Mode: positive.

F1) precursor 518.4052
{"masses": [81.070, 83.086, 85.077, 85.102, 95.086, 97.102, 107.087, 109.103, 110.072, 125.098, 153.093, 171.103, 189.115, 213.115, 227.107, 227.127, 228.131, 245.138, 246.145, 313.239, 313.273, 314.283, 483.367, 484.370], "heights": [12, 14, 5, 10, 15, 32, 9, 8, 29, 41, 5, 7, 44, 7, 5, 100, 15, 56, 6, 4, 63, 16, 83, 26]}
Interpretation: Ion formula C28H56NO7+; adduct and structure open. Class: Glycerolipids. tR 5.9 min.
Annotated peaks: 81.070 = C6H9+; 83.086 = C6H11+; 85.102 = C6H13+; 95.086 = C7H11+; 97.102 = C7H13+; 189.115 = C12H15NO+•; 227.107 = C15H15O2+; 227.127 = C12H19O4+; 245.138 = C12H21O5+; 313.239 = C18H33O4+; 483.367 = C28H51O6+ loss of H2O + NH3

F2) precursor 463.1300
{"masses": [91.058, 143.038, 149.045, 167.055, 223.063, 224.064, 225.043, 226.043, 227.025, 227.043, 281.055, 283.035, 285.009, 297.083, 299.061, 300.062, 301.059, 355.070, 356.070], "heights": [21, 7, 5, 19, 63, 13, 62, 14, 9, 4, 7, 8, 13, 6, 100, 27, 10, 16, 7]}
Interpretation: Ion formula C23H22F3N2O3S+; adduct and structure open. tR 5.6 min.
Annotated peaks: 91.058 = C4H11S+; 227.043 = C10H6F3N2O+; 297.083 = C20H10FN2+; 299.061 = C16H13NO3S+•; 301.059 = C16H8F3N2O+; 355.070 = C19H10F3N2O2+

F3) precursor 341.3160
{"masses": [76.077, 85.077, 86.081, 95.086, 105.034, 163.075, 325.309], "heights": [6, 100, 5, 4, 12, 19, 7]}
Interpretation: Ion C20H41N2O2+, likely [M+H]+ of C20H40N2O2; structure open. tR 5.8 min.
Candidates for C20H40N2O2 [M+H]+, with the chance of each: CCCCCCCCCCCCCCCC(=O)NCCCC(N)=O (in silico), p=0.16; none of these, p=0.84
Annotated peaks: 85.077 = C4H9N2+; 95.086 = C7H11+; 105.034 = C7H5O+

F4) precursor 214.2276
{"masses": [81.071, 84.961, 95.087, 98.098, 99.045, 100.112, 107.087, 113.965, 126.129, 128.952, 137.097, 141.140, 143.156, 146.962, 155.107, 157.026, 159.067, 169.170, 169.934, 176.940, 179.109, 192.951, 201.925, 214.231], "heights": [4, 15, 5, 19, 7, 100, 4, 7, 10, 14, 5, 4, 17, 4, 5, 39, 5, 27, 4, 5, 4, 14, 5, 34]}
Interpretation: Ion formula C12H28N3+; adduct and structure open. Another ion of the same compound would help confirm this. tR 0.6 min.
Annotated peaks: 81.071 = C6H9+; 98.098 = C6H12N+; 100.112 = C6H14N+; 107.087 = C8H11+; 126.129 = C8H16N+ loss of C4H12N2; 141.140 = C8H17N2+ loss of C4H11N; 169.170 = C10H21N2+ loss of C2H7N

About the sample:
Instrument: Orbitrap (Q-Exactive)
Study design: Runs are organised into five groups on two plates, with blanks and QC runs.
Run type: blank
Repository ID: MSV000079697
